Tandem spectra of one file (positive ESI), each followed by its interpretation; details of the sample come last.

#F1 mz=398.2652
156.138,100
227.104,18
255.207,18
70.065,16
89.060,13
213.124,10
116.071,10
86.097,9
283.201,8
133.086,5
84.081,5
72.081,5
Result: Ion C20H36N3O5+, likely [M+H]+ of C20H35N3O5; structure open. Eluted at 155 s.
Annotated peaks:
- m/z 283.201 C15H27N2O3+
- m/z 255.207 C14H27N2O2+
- m/z 213.124 C10H17N2O3+
- m/z 156.138 C9H18NO+
- m/z 116.071 C5H10NO2+
- m/z 86.097 C5H12N+
- m/z 84.081 C5H10N+
- m/z 72.081 C4H10N+
- m/z 70.065 C4H8N+

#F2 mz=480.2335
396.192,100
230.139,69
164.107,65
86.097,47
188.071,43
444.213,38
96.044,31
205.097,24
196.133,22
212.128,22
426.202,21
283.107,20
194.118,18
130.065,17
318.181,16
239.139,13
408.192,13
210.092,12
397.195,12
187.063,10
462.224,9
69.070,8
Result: Ion C23H34N3O8+, likely [M+H]+ of C23H33N3O8; structure open. Class: Carboxylic acids and derivatives. Eluted at 156 s.
Annotated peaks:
- m/z 462.224 C23H32N3O7+ (loss of H2O)
- m/z 444.213 C23H30N3O6+ (loss of 2 H2O)
- m/z 426.202 C23H28N3O5+ (loss of 3 H2O)
- m/z 408.192 C23H26N3O4+ (loss of H8O4)
- m/z 396.192 C22H26N3O4+ (loss of CH8O4)
- m/z 318.181 C17H24N3O3+
- m/z 239.139 C12H19N2O3+
- m/z 230.139 C11H20NO4+
- m/z 212.128 C11H18NO3+
- m/z 210.092 C14H12NO+
- m/z 205.097 C11H13N2O2+
- m/z 196.133 C11H18NO2+
- m/z 194.118 C11H16NO2+
- m/z 188.071 C11H10NO2+
- m/z 187.063 C11H9NO2+•
- m/z 164.107 C10H14NO+
- m/z 130.065 C9H8N+
- m/z 96.044 C5H6NO+
- m/z 86.097 C5H12N+
- m/z 69.070 C5H9+
Possible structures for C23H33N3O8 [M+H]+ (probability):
- CC(C)CC(NCC(=O)C(O)C(O)C(O)CO)C(=O)NC(Cc1c[nH]c2ccccc12)C(=O)O (in silico) (0.15)
- CCC(C)C(NCC(=O)C(O)C(O)C(O)CO)C(=O)NC(Cc1c[nH]c2ccccc12)C(=O)O (in silico) (0.04)
- other (0.81)

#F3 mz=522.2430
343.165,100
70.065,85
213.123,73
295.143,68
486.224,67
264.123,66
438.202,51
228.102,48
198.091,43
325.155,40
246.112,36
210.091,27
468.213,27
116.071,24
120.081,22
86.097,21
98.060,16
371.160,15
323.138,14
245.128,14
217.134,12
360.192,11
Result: Ion C25H36N3O9+, likely [M+H]+ of C25H35N3O9; structure open. Class: Carboxylic acids and derivatives. Eluted at 158 s.
Annotated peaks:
- m/z 486.224 C25H32N3O7+ (loss of 2 H2O)
- m/z 468.213 C25H30N3O6+ (loss of 3 H2O)
- m/z 438.202 C24H28N3O5+ (loss of CH8O4)
- m/z 371.160 C20H23N2O5+
- m/z 360.192 C19H26N3O4+
- m/z 343.165 C19H23N2O4+
- m/z 325.155 C19H21N2O3+
- m/z 295.143 C18H19N2O2+
- m/z 264.123 C14H18NO4+
- m/z 246.112 C14H16NO3+
- m/z 245.128 C14H17N2O2+
- m/z 228.102 C14H14NO2+
- m/z 217.134 C13H17N2O+
- m/z 213.123 C10H17N2O3+
- m/z 210.091 C14H12NO+
- m/z 198.091 C13H12NO+
- m/z 120.081 C8H10N+
- m/z 116.071 C5H10NO2+
- m/z 98.060 C5H8NO+
- m/z 86.097 C5H12N+
- m/z 70.065 C4H8N+
Possible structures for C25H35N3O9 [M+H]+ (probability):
- O=C(CNC(Cc1ccccc1)C(=O)N1CCCC1C(=O)N1CCCC1C(=O)O)C(O)C(O)C(O)CO (in silico) (0.14)
- O=C(O)C1CCCN1C(=O)C1CCCN1C(=O)C(Cc1ccccc1)NCC1(O)OC(CO)C(O)C1O (in silico) (0.04)
- other (0.82)

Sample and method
Source: Homo sapiens
Mass spectrometer: Q Exactive
Study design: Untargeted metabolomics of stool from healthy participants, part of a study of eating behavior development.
This injection: clinical group: healthy; extract: ethanol-water (9:1); method: C18 RP-UHPLC, Q Exactive, positive mode; material: stool
Dataset: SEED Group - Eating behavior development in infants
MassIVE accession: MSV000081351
